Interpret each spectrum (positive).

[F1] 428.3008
60.0813 29 (C3H10N+)
67.0546 21 (C5H7+)
79.0546 17 (C6H7+)
81.0701 28 (C6H9+)
85.0286 97 (C4H5O2+)
93.0700 25 (C7H9+)
95.0857 29 (C7H11+)
107.0857 25 (C8H11+)
109.1013 22 (C8H13+)
119.0857 27 (C9H11+)
121.1014 18 (C9H13+)
133.1014 20 (C10H13+)
189.1640 26 (C14H21+)
428.3013 100 (C23H42NO6+ precursor)
ID: Lipid: CAR 16:2;O2 (C23H41NO6, [M+H]+). RT 3.6 min.

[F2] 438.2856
60.0813 20 (C3H10N+)
85.0286 100 (C4H5O2+)
86.0320 4
123.0442 51 (C7H7O2+)
124.0476 3
144.1021 5 (C7H14NO2+)
149.0601 3
163.0755 7 (C10H11O2+)
249.1852 2
277.1802 29 (C17H25O3+ (loss of C7H15NO3))
278.1835 6
379.2122 6 (C21H31O6+ (loss of C3H9N))
438.2855 38 (C24H40NO6+ precursor)
ID: CAR 17:4;O2, C24H39NO6, [M+H]+; acylcarnitine by its class-specific fragments. RT 3.6 min.

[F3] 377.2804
67.0546 18 (C5H7+)
72.0812 88 (C4H10N+)
79.0545 17 (C6H7+)
93.0700 21 (C7H9+)
107.0857 15 (C8H11+)
109.1013 15 (C8H13+)
121.1013 25 (C9H13+)
147.0807 17 (C10H11O+)
243.1747 18 (C17H23O+ (loss of C5H14N2O2))
271.1697 18
342.2433 39 (C22H32NO2+ (loss of H2O + NH3))
359.2698 100 (C22H35N2O2+ (loss of H2O))
360.2733 27
377.2805 36 (C22H37N2O3+ precursor)
ID: Ion C22H37N2O3+, likely [M+H]+ of C22H36N2O3; structure open. (p = 0.95). RT 3.6 min.

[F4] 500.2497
85.0286 5 (C4H5O2+)
141.0184 17 (C6H5O4+)
151.0756 100 (C9H11O2+)
152.0789 10
163.0755 9 (C10H11O2+)
175.0756 14 (C11H11O2+)
191.1068 37 (C12H15O2+)
192.1103 4
203.1068 5 (C13H15O2+)
261.1851 4 (C17H25O2+)
271.1696 16 (C18H23O2+)
289.1801 62 (C18H25O3+)
290.1835 12
307.1906 9 (C18H27O4+ (loss of C6H11NO6))
ID: Ion C24H38NO10+, likely [M+NH4]+ of C24H34O10; structure open. (p = 0.99). RT 3.6 min.

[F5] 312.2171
60.0813 5 (C3H10N+)
67.0546 3
69.0703 3
81.0701 7 (C6H9+)
85.0286 100 (C4H5O2+)
86.0319 3
123.1170 5 (C9H15+ (loss of C8H15NO4))
151.1120 11 (C10H15O+ (loss of C7H15NO3))
169.1225 12 (C10H17O2+ (loss of C7H13NO2))
253.1438 22 (C14H21O4+ (loss of C3H9N))
254.1471 3
255.1595 5 (C14H23O4+ (loss of C3H7N))
293.2114 3
312.2173 26 (C17H30NO4+ precursor)
ID: acylcarnitine; CAR 10:2; C17H29NO4; [M+H]+. The chain is known only by its carbons and double bonds. RT 3.6 min.

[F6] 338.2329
60.0813 9 (C3H10N+)
62.0605 9 (C2H8NO+)
67.0546 9 (C5H7+)
81.0702 16 (C6H9+)
85.0286 100 (C4H5O2+)
93.0700 16 (C7H9+)
95.0857 13 (C7H11+)
107.0856 9 (C8H11+)
109.1014 13 (C8H13+)
121.1014 9 (C9H13+)
144.0809 12 (C10H10N+ (loss of C9H22O4))
149.1326 20 (C11H17+ (loss of C8H15NO4))
279.1588 17 (C16H23O4+ (loss of C3H9N))
338.2330 52 (C19H32NO4+ precursor)
ID: [M+H]+ of CAR 12:3, C19H31NO4 (rule-based lipid annotation). Double-bond position and branching are not determined. RT 3.6 min.

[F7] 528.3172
85.0650 11 (C5H9O+)
116.0708 11
120.0810 17
141.0184 10 (C6H5O4+)
253.1954 16 (C19H25+)
255.2110 9 (C19H27+)
281.2267 66 (C21H29+)
282.2301 13
299.2373 100 (C21H31O+)
300.2407 23
317.2479 13 (C21H33O2+)
331.0815 12
332.0850 10
335.2584 16 (C21H35O3+ (loss of C6H11NO6))
ID: Ion C27H46NO9+, likely [M+NH4]+ of C27H42O9; structure open. (p = 0.94). RT 3.6 min.

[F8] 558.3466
95.0857 30 (C7H11+)
97.1014 18 (C7H13+)
126.0221 100 (C2H8NO3S+)
145.1013 19 (C11H13+)
159.1171 22 (C12H15+)
187.1484 14 (C14H19+)
213.1641 23 (C16H21+)
241.1954 17 (C18H25+)
248.0956 25
250.1113 14 (C10H20NO4S+)
253.1954 14 (C19H25+)
255.2110 26 (C19H27+)
397.3103 14
504.3149 16
ID: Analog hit: (((3a,7a,22S)-3,7,22-trihydroxy-24-oxocholan-24-yl)amino)ethanesulfonic acid | CC(CC(O)C(=O)NCCS(=O)(=O)O)C1CCC2C3C(O)CC4CC(O)CCC4(C)C3CCC12C | [M+H]+ | delta +42.0470 | +C3H6. Formula C29H51NO7S, [M+H]+. Treat the relationship as a lead only. RT 3.7 min.

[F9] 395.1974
67.0546 18 (C5H7+)
81.0701 25 (C6H9+)
95.0856 17 (C7H11+)
97.1013 37 (C7H13+)
107.0857 18 (C8H11+)
109.1013 12 (C8H13+)
125.0963 53 (C8H13O+)
145.0286 23 (C9H5O2+)
171.1017 32 (C9H15O3+)
177.0548 100 (C10H9O3+)
189.1123 64 (C9H17O4+)
219.1495 32 (C13H19N2O+ (loss of C10H8O3))
277.2167 44
278.2199 17
ID: Ion C23H27N2O4+, likely [M+H]+ of C23H26N2O4; structure open. (p = 0.98). RT 3.7 min.
Structure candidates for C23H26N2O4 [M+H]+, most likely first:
- COc1cc(C=CC(=O)NCCCCNC(=O)C=Cc2ccccc2)ccc1O (in silico) 0.12
- COc1cc(C=CC(=O)N(CCCCN)C(=O)C=Cc2ccccc2)ccc1O (in silico) 0.05
- other 0.83

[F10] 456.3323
60.0813 26 (C3H10N+)
67.0547 13 (C5H7+)
81.0701 24 (C6H9+)
85.0286 100 (C4H5O2+)
93.0700 15 (C7H9+)
95.0856 23 (C7H11+)
107.0857 18 (C8H11+)
109.1014 16 (C8H13+)
121.1014 13 (C9H13+)
130.0501 13 (C5H8NO3+)
133.1016 12 (C10H13+)
162.0552 11 (C9H8NO2+)
231.1133 21
456.3321 37 (C25H46NO6+ precursor)
ID: Level 3: CAR 18:2;O2 | C25H45NO6 | [M+H]+. Only the carbons, unsaturation and extra oxygens of the chain are known. RT 3.7 min.

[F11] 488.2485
69.0703 5 (C5H9+)
70.0655 15
86.0966 66
116.0707 76
123.0442 65 (C7H7O2+)
147.0443 9 (C9H7O2+)
149.0600 4 (C9H9O2+)
163.0755 10 (C10H11O2+)
249.1851 6 (C16H25O2+)
277.1801 100 (C17H25O3+)
278.1836 18
295.1907 50 (C17H27O4+ (loss of C6H11NO6))
296.1941 10
301.1802 7
ID: The ion is C23H38NO10+. (p = 0.98). RT 3.7 min.

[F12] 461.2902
85.0286 15 (C4H5O2+)
145.1013 16 (C11H13+)
147.1170 15 (C11H15+)
153.0548 18 (C8H9O3+)
155.0704 36 (C8H11O3+)
159.1170 45 (C12H15+)
161.1327 14 (C12H17+)
171.1170 13 (C13H15+)
253.1953 100 (C19H25+)
254.1991 22
271.2057 13 (C19H27O+ (loss of C8H14O5))
407.2585 24 (C27H35O3+ (loss of 3 H2O))
425.2691 19 (C27H37O4+ (loss of 2 H2O))
443.2797 22 (C27H39O5+ (loss of H2O))
ID: The ion is C27H41O6+. (p = 0.99). RT 3.7 min.

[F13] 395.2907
67.0547 12 (C5H7+)
70.0655 100 (C4H8N+)
81.0701 14 (C6H9+)
87.0918 45 (C4H11N2+)
88.0758 14 (C4H10NO+)
147.0806 7 (C10H11O+)
163.0756 6 (C10H11O2+)
245.1903 9 (C17H25O+ (loss of C5H14N2O3))
330.2431 15 (C21H32NO2+ (loss of CH7NO2))
359.2697 25 (C22H35N2O2+ (loss of 2 H2O))
360.2733 6
377.2803 32 (C22H37N2O3+ (loss of H2O))
378.2836 8
395.2908 12 (C22H39N2O4+ precursor)
ID: Ion C22H39N2O4+, likely [M+H]+ of C22H38N2O4; structure open. (p = 0.84). RT 3.7 min.

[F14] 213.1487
67.0547 55 (C5H7+ (loss of C7H14O3))
69.0703 24 (C5H9+ (loss of C7H12O3))
73.0400 34
79.0545 24 (C6H7+ (loss of C6H14O3))
81.0702 100 (C6H9+ (loss of C6H12O3))
83.0858 29 (C6H11+ (loss of C6H10O3))
91.0544 19 (C7H7+ (loss of C5H14O3))
93.0701 62 (C7H9+ (loss of C5H12O3))
95.0857 45 (C7H11+ (loss of C5H10O3))
107.0857 38 (C8H11+ (loss of C4H10O3))
121.1014 21 (C9H13+ (loss of C3H8O3))
133.1015 28 (C10H13+ (loss of C2H8O3))
135.1171 30 (C10H15+ (loss of C2H6O3))
149.1328 42 (C11H17+ (loss of CH2O2 + H2O))
ID: The ion is C12H21O3+. (p = 1.00). RT 3.7 min.

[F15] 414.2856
60.0813 31 (C3H10N+)
81.0702 13 (C6H9+)
84.0810 18 (C5H10N+)
85.0286 100 (C4H5O2+)
93.0701 13 (C7H9+)
95.0857 14 (C7H11+)
107.0857 11 (C8H11+)
121.1013 18 (C9H13+)
133.1014 17 (C10H13+)
199.1484 10 (C15H19+)
230.1214 15
235.1696 27 (C15H23O2+ (loss of C7H17NO4))
284.2377 22 (C20H30N+ (loss of C2H10O6))
414.2856 68 (C22H40NO6+ precursor)
ID: CAR 15:2;O2, C22H39NO6, [M+H]+; acylcarnitine by its class-specific fragments. RT 3.7 min.

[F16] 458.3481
60.0813 27 (C3H10N+)
67.0547 18 (C5H7+)
69.0703 10 (C5H9+)
81.0702 29 (C6H9+)
85.0286 100 (C4H5O2+)
93.0701 10 (C7H9+)
95.0857 22 (C7H11+)
107.0857 9 (C8H11+)
109.1013 19 (C8H13+)
121.1015 9 (C9H13+)
130.0501 14 (C5H8NO3+)
277.2165 10
279.2324 9 (C18H31O2+ (loss of C7H17NO4))
458.3480 64 (C25H48NO6+ precursor)
ID: CAR 18:1;O2, C25H47NO6, [M+H]+; acylcarnitine by its class-specific fragments. The places of the oxygens and of any double bond are not determined. RT 3.7 min.

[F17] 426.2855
60.0813 30 (C3H10N+)
67.0546 11 (C5H7+)
81.0701 11 (C6H9+)
85.0286 100 (C4H5O2+)
93.0700 12 (C7H9+)
95.0856 12 (C7H11+)
121.1014 11 (C9H13+)
135.0807 13 (C9H11O+)
145.1014 13 (C11H13+)
149.0964 21 (C10H13O+)
247.1696 13 (C16H23O2+ (loss of C7H17NO4))
337.2531 15
354.2797 23
426.2854 60 (C23H40NO6+ precursor)
ID: Level 3: CAR 16:3;O2 | C23H39NO6 | [M+H]+. RT 3.7 min.

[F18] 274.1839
67.0547 18 (C5H7+)
69.0703 55 (C5H9+)
81.0702 40 (C6H9+ (loss of C8H19NO2S))
95.0856 48 (C7H11+ (loss of C7H17NO2S))
119.0857 29 (C9H11+ (loss of C5H17NO2S))
127.0213 22 (C6H7OS+ (loss of C8H21NO))
137.1328 28 (C10H17+ (loss of C4H11NO2S))
145.0322 30 (C6H9O2S+ (loss of C8H19N))
161.1328 34 (C12H17+ (loss of C2H11NO2S))
169.1048 74 (C10H17S+ (loss of C4H11NO2))
211.1153 31 (C12H19OS+ (loss of C2H9NO))
229.1261 100 (C12H21O2S+ (loss of C2H7N))
230.1294 18
257.1572 82 (C14H25O2S+ (loss of NH3))
ID: The ion is C14H28NO2S+. (p = 0.93). RT 3.8 min.

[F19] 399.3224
58.0656 20 (C3H8N+)
67.0546 11 (C5H7+)
70.0655 100 (C4H8N+)
81.0701 18 (C6H9+)
85.0286 8 (C4H5O2+)
88.0758 9 (C4H10NO+)
95.0856 19 (C7H11+)
109.1013 10 (C8H13+)
121.1013 8 (C9H13+)
316.2638 14 (C21H34NO+ (loss of CH9NO3))
334.2745 13 (C21H36NO2+ (loss of CH7NO2))
363.3010 61 (C22H39N2O2+ (loss of 2 H2O))
364.3044 15
381.3116 23 (C22H41N2O3+ (loss of H2O))
ID: Ion C22H43N2O4+, likely [M+H]+ of C22H42N2O4; structure open. (p = 0.92). RT 3.8 min.

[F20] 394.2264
67.0546 68 (C5H7+)
79.0545 21 (C6H7+)
81.0701 100 (C6H9+)
93.0700 38 (C7H9+)
95.0856 82 (C7H11+)
107.0856 29 (C8H11+)
109.1013 46 (C8H13+)
121.1013 31 (C9H13+)
123.1169 24 (C9H15+)
135.1169 32 (C10H15+)
149.1326 24 (C11H17+)
277.2164 53
279.2322 42
359.1890 25 (C18H31O5S+ (loss of H2O + NH3))
ID: Ion C18H36NO6S+, likely [M+NH4]+ of C18H32O6S; structure open. (p = 0.91). RT 3.8 min.

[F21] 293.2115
67.0546 15 (C5H7+)
71.0859 15 (C5H11+)
81.0701 24 (C6H9+)
93.0700 20 (C7H9+)
95.0492 21 (C6H7O+ (loss of C12H22O2))
95.0857 24 (C7H11+ (loss of C11H18O3))
107.0857 16 (C8H11+ (loss of C10H18O3))
119.0856 14 (C9H11+ (loss of C9H18O3))
121.1013 15 (C9H13+ (loss of C9H16O3))
133.1013 16 (C10H13+ (loss of C8H16O3))
151.1120 100 (C10H15O+ (loss of C8H14O2))
171.1381 16 (C10H19O2+ (loss of C8H10O))
277.2169 14
293.2116 32 (C18H29O3+ precursor)
ID: The ion is C18H29O3+. (p = 1.00). RT 3.8 min.

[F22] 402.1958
67.0546 37 (C5H7+)
69.0703 38 (C5H9+)
71.0859 25 (C5H11+)
81.0701 33 (C6H9+)
87.0442 33 (C4H7O2+)
95.0856 73 (C7H11+)
109.1014 35 (C8H13+)
115.0391 30 (C5H7O3+)
122.0272 100 (C3H8NO2S+)
123.0806 76 (C8H11O+)
130.0501 33 (C5H8NO3+)
164.0378 67 (C5H10NO3S+)
221.1539 68 (C14H21O2+ (loss of C5H11NO4S))
239.1646 28 (C14H23O3+ (loss of C5H9NO3S))
ID: The ion is C19H32NO6S+. Class: Carboxylic acids and derivatives. (p = 0.94). RT 3.8 min.

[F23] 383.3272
67.0546 9 (C5H7+)
70.0655 25 (C4H8N+)
72.0811 78 (C4H10N+)
81.0701 13 (C6H9+)
85.0286 22 (C4H5O2+)
93.0700 12 (C7H9+)
95.0856 13 (C7H11+)
107.0857 8 (C8H11+)
121.1013 9 (C9H13+)
163.1484 8 (C12H19+)
348.2903 55 (C22H38NO2+ (loss of H2O + NH3))
349.2935 14
365.3168 100 (C22H41N2O2+ (loss of H2O))
366.3202 25
ID: Ion C22H43N2O3+, likely [M+H]+ of C22H42N2O3; structure open. (p = 0.96). RT 3.8 min.

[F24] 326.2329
81.0701 6 (C6H9+)
83.0494 6
86.0966 100 (C5H12N+)
93.0700 11 (C7H9+)
107.0856 7 (C8H11+)
128.1072 6
132.1021 72 (C6H14NO2+ (loss of C12H18O2))
133.1013 13
135.1170 15
149.1327 10
177.1276 12 (C12H17O+ (loss of C6H15NO3))
262.2169 8 (C17H28NO+ (loss of CH2O2 + H2O))
308.2224 6 (C18H30NO3+ (loss of H2O))
326.2328 6 (C18H32NO4+ precursor)
ID: Level 3: related to the [M+H]+ ion of 3-hydroxylauroyl leucine, CCCCCCCCCC(O)CC(=O)NC(CC(C)C)C(=O)O, with -H4 (-4.0313 Da). Formula C18H31NO4, [M+H]+. Probably four fewer hydrogens (two more double bonds or rings); the site is not known. The scaffold is a hypothesis. RT 3.8 min.

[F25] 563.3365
60.0813 38 (C3H10N+)
67.0547 11 (C5H7+)
81.0702 16 (C6H9+)
85.0286 100 (C4H5O2+)
93.0700 11 (C7H9+)
95.0857 11 (C7H11+)
107.0857 9 (C8H11+)
121.1014 28 (C9H13+)
126.0222 92 (C2H8NO3S+)
135.1170 24 (C10H15+)
144.1022 27 (C7H14NO2+)
277.2166 16 (C18H29O2+)
438.3213 20 (C25H44NO5+ (loss of C2H7NO3S))
563.3366 15 (C27H51N2O8S+ precursor)
ID: Ion C27H51N2O8S+, likely [M+H]+ of C27H50N2O8S; structure open. (p = 0.95). RT 3.8 min.
Structure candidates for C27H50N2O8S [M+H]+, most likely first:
- C[N+](C)(C)CC(CC(=O)[O-])OC(=O)CCCCCCCC=CCCCCCCCC(=O)NCCS(=O)(=O)O (in silico) 0.19
- other 0.81

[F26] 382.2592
60.0813 30 (C3H10N+)
67.0546 8 (C5H7+)
81.0701 12 (C6H9+)
85.0286 67 (C4H5O2+)
91.0543 10 (C7H7+)
93.0700 8 (C7H9+)
95.0856 14 (C7H11+)
105.0700 9 (C8H9+)
119.0857 15 (C9H11+)
135.1170 9 (C10H15+)
161.1326 22 (C12H17+)
232.1182 100 (C10H18NO5+ (loss of C11H18))
233.1217 11
382.2593 63 (C21H36NO5+ precursor)
ID: acylcarnitine; CAR 14:3;O; C21H35NO5; [M+H]+. The places of the oxygens and of any double bond are not determined. RT 3.9 min.

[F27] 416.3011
60.0813 30 (C3H10N+)
67.0546 14 (C5H7+)
69.0702 10 (C5H9+)
81.0701 23 (C6H9+)
85.0286 100 (C4H5O2+)
93.0701 15 (C7H9+)
95.0857 27 (C7H11+)
107.0856 12 (C8H11+)
109.1014 18 (C8H13+)
121.1013 18 (C9H13+)
135.1171 15 (C10H15+)
273.2063 22 (C15H29O4+ (loss of C7H13NO2))
314.1125 9
416.3009 79 (C22H42NO6+ precursor)
ID: Fragments are those of a acylcarnitine. Mass fits CAR 15:1;O2, C22H41NO6, as [M+H]+. RT 3.9 min.

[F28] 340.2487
60.0813 15 (C3H10N+)
81.0701 9 (C6H9+)
85.0286 100 (C4H5O2+)
86.0320 4
93.0700 3
95.0856 9 (C7H11+)
119.0858 4
135.1171 4
137.1328 4
144.1021 3
161.1328 8 (C12H17+ (loss of C7H17NO4))
179.1433 4 (C12H19O+ (loss of C7H15NO3))
215.1434 18
340.2488 48 (C19H34NO4+ precursor)
ID: CAR 12:2, C19H33NO4, [M+H]+; acylcarnitine by its class-specific fragments. RT 3.9 min.

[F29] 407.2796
95.0857 21 (C7H11+)
107.0857 23 (C8H11+)
109.1014 28 (C8H13+)
125.0963 25
155.1068 29
171.1017 21
189.1123 39
213.1638 24 (C16H21+ (loss of C8H18O5))
243.1382 55
307.2424 46 (C23H31+ (loss of CH8O5))
335.2375 26 (C24H31O+ (loss of H8O4))
353.2482 100 (C24H33O2+ (loss of 3 H2O))
354.2515 25
371.2593 27 (C24H35O3+ (loss of 2 H2O))
ID: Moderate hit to 3-alpha-7-beta-12-keto, OC1CCC2(C)C(C1)CC(O)C1C2CC(=O)C2(C)C(C(C)CCC(=O)O)CCC12; C24H38O5 as [M+H]+. The formula is firmer than the structure. RT 3.9 min.

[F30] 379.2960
67.0546 14 (C5H7+)
70.0655 46 (C4H8N+)
72.0811 100 (C4H10N+)
81.0701 17 (C6H9+)
93.0700 12 (C7H9+)
95.0856 13 (C7H11+)
119.0857 11 (C9H11+)
229.1953 11 (C17H25+ (loss of C5H14N2O3))
257.1902 23
344.2590 16 (C22H34NO2+ (loss of H2O + NH3))
346.2745 40
361.2854 38 (C22H37N2O2+ (loss of H2O))
363.3010 94
379.2957 20 (C22H39N2O3+ precursor)
ID: Tentative composition C22H39N2O3+. (p = 0.89). RT 3.9 min.

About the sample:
Sample origin: Mus musculus
Instrument: Q Exactive
Sample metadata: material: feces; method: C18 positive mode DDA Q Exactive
Study: Maternal Infant Mouse Antibiotics
